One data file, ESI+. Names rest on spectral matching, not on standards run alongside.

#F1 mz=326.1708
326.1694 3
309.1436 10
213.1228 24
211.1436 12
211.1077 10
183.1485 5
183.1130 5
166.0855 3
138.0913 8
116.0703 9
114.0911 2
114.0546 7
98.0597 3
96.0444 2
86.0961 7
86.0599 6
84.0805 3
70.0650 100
C15H24N3O5+; most likely C15H23N3O5 as [M+H]+. No structure assigned. Retention time: 197 s.

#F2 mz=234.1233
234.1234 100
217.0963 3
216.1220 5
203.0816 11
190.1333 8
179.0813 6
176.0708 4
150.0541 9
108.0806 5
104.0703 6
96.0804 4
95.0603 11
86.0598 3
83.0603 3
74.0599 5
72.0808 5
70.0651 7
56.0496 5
Assigned ions: 203.0816 C11H11N2O2+, 150.0541 C8H8NO2+, 95.0603 C5H7N2+. Tentative composition C12H16N3O2+. Retention time: 195 s.

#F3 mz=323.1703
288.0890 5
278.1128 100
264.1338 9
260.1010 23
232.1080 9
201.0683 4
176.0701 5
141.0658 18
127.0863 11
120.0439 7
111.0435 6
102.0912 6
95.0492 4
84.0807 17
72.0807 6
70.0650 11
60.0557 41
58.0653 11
Fragment formulas: 278.1128 C13H16N3O4+, 141.0658 C6H9N2O2+, 84.0807 C5H10N+, 70.0650 C4H8N+. Ion formula C15H23N4O4+; adduct and structure open. Retention time: 191 s.

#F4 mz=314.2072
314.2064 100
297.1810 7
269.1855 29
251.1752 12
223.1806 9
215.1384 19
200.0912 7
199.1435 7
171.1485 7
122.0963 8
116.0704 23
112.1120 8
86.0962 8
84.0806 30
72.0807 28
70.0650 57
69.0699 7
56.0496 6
Fragments: 269.1855 C14H25N2O3+, 84.0806 C5H10N+, 72.0807 C4H10N+, 70.0650 C4H8N+. C15H28N3O4+; most likely C15H27N3O4 as [M+H]+. No structure assigned. Retention time: 193 s.
Chance of each structure for C15H27N3O4 [M+H]+: 0.27 Val-Val-Pro, CC(C)C(N)C(=O)NC(C(=O)N1CCCC1C(=O)O)C(C)C; 0.73 not listed

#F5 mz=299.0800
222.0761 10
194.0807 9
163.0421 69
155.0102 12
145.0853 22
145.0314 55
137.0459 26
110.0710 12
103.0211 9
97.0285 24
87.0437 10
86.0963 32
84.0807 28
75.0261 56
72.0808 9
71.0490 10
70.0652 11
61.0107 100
Fragment formulas: 163.0421 C6H11O3S+, 75.0261 C3H7S+, 61.0107 C2H5S+. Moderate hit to 5'-Methylthioinosine, CSCC1OC(n2cnc3c(=O)nc[nH]c32)C(O)C1O; C11H14N4O4S as [M+H]+. The formula is firmer than the structure. Class: Nucleosides, nucleotides, and analogues > 5-deoxyribonucleosides. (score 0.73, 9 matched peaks). Retention time: 194 s.

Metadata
Species: Mus musculus
Acquired on: Q Exactive
Study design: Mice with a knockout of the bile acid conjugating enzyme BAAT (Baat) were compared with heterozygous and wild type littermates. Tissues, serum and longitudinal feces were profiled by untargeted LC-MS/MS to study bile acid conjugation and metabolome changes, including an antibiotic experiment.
Genotype: wild type
Extract: 70% methanol
Material: feces
Dataset: BAAT knockout mouse metabolome
